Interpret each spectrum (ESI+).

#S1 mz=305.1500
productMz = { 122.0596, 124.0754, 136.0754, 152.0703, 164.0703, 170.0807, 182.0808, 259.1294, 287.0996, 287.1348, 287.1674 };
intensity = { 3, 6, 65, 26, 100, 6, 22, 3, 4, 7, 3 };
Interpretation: Composition C16H21N2O4+; not identified further. Likely class: Pyridines and derivatives. Estimated probability 1.00. Eluted at 4.7 min.

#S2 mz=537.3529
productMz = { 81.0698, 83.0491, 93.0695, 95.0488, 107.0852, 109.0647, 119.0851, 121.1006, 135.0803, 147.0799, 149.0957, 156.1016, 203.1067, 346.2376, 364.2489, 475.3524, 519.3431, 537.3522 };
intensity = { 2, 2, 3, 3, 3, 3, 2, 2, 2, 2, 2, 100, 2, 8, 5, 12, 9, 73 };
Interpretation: C29H49N2O7+; most likely C29H48N2O7 as [M+H]+. No structure assigned. Estimated probability 0.84. Eluted at 5.0 min.

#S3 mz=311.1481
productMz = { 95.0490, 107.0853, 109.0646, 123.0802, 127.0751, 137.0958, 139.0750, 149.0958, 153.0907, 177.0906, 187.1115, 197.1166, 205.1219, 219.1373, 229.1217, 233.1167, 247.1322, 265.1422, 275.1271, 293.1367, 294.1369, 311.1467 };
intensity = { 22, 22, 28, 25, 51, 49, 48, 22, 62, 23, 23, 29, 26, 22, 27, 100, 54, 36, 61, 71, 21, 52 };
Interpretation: C16H23O6+; most likely C16H22O6 as [M+H]+. No structure assigned. Estimated probability 0.95. Eluted at 5.0 min.

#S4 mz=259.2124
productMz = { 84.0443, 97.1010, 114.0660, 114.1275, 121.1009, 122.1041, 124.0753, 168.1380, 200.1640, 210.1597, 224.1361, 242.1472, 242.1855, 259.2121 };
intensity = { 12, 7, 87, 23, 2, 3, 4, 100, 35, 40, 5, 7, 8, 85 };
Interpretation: C12H27N4O2+; most likely C12H26N4O2 as [M+H]+. No structure assigned. Likely class: Carboxylic acids and derivatives. Estimated probability 0.85. Eluted at 5.1 min.

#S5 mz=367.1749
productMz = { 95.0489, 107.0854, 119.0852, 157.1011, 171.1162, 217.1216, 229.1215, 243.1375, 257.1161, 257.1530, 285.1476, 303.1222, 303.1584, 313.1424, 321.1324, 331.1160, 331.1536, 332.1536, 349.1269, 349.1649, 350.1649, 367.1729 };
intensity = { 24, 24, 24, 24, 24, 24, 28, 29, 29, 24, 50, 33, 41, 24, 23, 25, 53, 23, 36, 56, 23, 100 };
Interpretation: Composition C19H27O7+; not identified further. Estimated probability 0.98. Eluted at 5.1 min.

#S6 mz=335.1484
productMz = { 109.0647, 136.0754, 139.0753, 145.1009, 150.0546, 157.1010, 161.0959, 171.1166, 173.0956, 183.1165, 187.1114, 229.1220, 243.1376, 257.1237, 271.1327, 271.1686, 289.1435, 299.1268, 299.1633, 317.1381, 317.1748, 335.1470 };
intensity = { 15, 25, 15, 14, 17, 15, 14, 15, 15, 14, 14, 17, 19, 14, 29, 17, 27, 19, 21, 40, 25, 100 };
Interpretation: Composition C18H23O6+; not identified further. Estimated probability 0.99. Eluted at 5.6 min.

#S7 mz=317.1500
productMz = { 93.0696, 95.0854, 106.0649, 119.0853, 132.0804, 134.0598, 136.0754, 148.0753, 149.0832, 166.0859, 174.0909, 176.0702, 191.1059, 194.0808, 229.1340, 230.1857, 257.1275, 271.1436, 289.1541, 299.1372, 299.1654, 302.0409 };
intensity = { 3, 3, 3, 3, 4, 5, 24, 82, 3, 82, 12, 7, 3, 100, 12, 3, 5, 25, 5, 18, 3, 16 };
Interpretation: Composition C17H21N2O4+; not identified further. Estimated probability 0.99. Eluted at 5.8 min.

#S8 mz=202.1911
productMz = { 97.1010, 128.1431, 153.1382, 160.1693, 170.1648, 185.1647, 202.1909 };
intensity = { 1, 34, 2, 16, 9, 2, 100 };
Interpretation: C10H24N3O+; most likely C10H23N3O as [M+H]+. No structure assigned. Likely class: Organonitrogen compounds. Estimated probability 0.96. Eluted at 5.8 min.

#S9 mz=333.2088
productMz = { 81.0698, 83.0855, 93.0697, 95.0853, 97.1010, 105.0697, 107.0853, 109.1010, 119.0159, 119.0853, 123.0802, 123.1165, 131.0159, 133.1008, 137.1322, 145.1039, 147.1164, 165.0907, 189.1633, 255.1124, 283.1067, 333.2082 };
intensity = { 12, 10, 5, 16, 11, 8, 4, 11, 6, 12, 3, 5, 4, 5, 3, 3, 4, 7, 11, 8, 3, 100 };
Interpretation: Formula C17H32O4S ([M+H]+), rings plus double bonds: 2. No structure assigned. Eluted at 5.9 min.

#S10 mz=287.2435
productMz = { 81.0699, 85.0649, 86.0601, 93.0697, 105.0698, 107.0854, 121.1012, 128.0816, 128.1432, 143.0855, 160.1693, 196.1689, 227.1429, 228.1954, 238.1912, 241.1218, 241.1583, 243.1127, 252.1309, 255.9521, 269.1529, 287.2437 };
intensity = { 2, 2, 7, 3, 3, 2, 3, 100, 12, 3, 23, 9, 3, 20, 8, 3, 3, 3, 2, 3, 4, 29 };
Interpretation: C14H31N4O2+; most likely C14H30N4O2 as [M+H]+. No structure assigned. Estimated probability 0.92. Eluted at 6.0 min.

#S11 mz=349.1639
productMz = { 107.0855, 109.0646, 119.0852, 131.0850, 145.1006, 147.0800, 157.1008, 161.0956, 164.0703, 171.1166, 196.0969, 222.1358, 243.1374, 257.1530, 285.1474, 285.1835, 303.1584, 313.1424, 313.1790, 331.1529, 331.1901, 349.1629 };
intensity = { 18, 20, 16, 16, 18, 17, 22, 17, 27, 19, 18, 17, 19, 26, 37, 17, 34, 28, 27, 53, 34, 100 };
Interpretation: Composition C19H25O6+; not identified further. Estimated probability 1.00. Eluted at 6.3 min.

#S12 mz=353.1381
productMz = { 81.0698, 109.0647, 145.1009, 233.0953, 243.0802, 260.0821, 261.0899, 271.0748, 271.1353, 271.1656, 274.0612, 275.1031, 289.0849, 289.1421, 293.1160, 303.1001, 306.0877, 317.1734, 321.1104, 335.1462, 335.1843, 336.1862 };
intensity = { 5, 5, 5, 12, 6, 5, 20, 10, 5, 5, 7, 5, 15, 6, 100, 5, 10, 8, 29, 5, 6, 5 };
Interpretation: Composition C21H21O5+; not identified further. Estimated probability 0.95. Eluted at 6.6 min.

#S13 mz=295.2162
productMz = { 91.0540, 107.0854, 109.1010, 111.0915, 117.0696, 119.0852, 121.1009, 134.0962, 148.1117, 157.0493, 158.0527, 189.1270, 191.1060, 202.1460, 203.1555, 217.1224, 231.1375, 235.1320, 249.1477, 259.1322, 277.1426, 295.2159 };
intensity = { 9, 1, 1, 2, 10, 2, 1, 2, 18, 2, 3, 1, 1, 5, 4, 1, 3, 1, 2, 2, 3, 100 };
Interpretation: Composition C20H27N2+; not identified further. Estimated probability 0.99. Eluted at 6.8 min.

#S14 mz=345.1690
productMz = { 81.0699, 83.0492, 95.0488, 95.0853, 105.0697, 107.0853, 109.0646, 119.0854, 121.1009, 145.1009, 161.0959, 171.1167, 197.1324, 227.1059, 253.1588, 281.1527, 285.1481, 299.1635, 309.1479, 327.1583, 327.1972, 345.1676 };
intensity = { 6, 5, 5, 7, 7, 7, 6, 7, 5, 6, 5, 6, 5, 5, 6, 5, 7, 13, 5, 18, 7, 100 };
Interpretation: Composition C20H25O5+; not identified further. Estimated probability 0.99. Eluted at 6.8 min.

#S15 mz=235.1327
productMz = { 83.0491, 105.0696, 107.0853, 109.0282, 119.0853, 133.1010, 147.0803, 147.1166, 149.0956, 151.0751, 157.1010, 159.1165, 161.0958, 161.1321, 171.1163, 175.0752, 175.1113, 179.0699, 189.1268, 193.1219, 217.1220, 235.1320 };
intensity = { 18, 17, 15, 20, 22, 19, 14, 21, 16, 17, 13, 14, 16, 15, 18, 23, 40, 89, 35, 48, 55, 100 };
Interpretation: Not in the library, but it fragments like Terrecyclic Acid (C=C1C(=O)CC2C3CCC(C(=O)O)C12CC3(C)C) offset by -14.0157 = -CH2. (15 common, 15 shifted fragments) Likely C14H18O3, observed as [M+H]+. The link is tentative. Eluted at 7.4 min.

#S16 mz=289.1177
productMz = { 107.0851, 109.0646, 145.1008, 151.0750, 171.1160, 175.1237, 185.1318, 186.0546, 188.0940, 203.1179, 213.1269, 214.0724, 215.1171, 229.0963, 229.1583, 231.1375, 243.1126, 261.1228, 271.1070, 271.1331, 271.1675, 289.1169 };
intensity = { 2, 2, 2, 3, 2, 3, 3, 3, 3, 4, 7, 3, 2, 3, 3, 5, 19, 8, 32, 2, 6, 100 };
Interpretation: C15H17N2O4+; most likely C15H16N2O4 as [M+H]+. No structure assigned. Estimated probability 0.94. Eluted at 7.6 min.

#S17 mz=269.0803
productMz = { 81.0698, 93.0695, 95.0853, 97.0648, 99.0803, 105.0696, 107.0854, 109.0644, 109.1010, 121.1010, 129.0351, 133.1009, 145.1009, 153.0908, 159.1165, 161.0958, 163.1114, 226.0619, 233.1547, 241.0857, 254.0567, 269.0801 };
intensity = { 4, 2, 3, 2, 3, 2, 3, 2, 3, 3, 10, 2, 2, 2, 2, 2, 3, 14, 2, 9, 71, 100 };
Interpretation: Composition C16H13O4+; not identified further. Estimated probability 1.00. Eluted at 7.8 min.

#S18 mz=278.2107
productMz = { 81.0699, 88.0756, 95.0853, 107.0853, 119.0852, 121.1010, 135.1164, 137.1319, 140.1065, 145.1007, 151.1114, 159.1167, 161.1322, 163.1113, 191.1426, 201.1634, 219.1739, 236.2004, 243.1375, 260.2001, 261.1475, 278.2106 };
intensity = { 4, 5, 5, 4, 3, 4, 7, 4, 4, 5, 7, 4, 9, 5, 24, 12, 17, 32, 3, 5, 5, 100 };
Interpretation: C17H28NO2+; most likely C17H27NO2 as [M+H]+. No structure assigned. Estimated probability 0.89. Eluted at 8.0 min.

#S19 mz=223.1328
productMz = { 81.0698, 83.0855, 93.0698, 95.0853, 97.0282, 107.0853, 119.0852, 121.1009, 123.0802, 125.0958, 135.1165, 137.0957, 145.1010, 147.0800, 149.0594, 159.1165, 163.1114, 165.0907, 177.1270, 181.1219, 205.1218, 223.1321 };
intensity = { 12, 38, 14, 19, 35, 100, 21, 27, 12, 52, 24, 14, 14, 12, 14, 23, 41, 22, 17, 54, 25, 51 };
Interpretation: Level 3: related to the [M+H-H2O]+ ion of 2-(6-hydroxy-6-methyloctyl)-2H-furan-5-one, CCC(C)(O)CCCCCC1C=CC(=O)O1, with +O -H2 (+13.9793 Da). 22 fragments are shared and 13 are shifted. That gives C13H19O3+. The scaffold is a hypothesis. Eluted at 8.2 min.

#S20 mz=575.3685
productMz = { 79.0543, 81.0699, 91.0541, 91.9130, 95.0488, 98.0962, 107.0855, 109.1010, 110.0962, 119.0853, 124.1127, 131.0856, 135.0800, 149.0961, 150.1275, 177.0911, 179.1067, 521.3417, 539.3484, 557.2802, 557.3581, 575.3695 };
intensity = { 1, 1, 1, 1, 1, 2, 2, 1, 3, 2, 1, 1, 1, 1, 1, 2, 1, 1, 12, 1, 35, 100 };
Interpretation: C32H51N2O7+; most likely C32H50N2O7 as [M+H]+. No structure assigned. Estimated probability 0.71. Eluted at 8.3 min.

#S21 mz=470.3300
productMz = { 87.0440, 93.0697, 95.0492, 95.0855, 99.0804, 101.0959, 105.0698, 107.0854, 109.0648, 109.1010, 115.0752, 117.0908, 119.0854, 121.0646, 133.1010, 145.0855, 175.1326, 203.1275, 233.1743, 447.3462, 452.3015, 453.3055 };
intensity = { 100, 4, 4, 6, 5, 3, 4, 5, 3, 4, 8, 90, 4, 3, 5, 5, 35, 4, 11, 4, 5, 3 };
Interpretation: C22H48NO9+; most likely C22H44O9 as [M+NH4]+. No structure assigned. Likely class: Organooxygen compounds. Estimated probability 0.93. Eluted at 8.5 min.

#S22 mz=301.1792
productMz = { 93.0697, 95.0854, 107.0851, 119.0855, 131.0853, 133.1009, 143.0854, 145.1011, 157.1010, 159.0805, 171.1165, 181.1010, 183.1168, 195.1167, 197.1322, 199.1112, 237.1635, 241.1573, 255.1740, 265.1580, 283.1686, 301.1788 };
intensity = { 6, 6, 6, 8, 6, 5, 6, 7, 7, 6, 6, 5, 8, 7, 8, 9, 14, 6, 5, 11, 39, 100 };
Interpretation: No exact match. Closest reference: 3,8,12,16-tetramethyl-7,18-dioxatricyclo[13.3.0.06,8]octadeca-2,11,15-trien-17-one, CC1=CCCC2(C)OC2CCC(C)=CC2OC(=O)C(C)=C2CC1 ([M+H]+ 317.2111), shifted by -16.0313 (-CH4). (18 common, 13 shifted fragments) That gives C19H24O3 ([M+H]+). The scaffold is a hypothesis. Eluted at 8.5 min.

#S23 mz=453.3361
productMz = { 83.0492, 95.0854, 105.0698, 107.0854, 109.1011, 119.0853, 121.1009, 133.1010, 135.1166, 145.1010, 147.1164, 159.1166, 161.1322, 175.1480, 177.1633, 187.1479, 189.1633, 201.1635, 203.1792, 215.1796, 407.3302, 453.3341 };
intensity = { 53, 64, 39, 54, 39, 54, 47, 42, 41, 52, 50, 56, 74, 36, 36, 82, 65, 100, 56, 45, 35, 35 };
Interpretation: Composition C30H45O3+; not identified further. Estimated probability 1.00. Eluted at 8.6 min.

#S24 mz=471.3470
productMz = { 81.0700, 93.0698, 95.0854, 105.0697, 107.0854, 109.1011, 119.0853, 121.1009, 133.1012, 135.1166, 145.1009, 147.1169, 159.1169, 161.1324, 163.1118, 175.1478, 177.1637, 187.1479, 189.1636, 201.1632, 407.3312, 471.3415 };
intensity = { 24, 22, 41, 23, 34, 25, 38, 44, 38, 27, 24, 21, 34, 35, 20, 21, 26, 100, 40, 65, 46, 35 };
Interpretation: Composition C30H47O4+; not identified further. Likely class: Prenol lipids. Estimated probability 1.00. Eluted at 8.6 min.

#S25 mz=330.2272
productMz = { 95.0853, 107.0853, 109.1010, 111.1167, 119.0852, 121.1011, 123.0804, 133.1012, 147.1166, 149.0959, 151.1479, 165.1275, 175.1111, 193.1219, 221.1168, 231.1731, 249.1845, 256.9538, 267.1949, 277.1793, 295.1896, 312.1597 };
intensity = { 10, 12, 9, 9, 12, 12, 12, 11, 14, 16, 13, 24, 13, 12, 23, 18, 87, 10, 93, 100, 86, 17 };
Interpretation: C17H32NO5+; most likely C17H28O5 as [M+NH4]+. No structure assigned. Estimated probability 0.99. Eluted at 8.7 min.
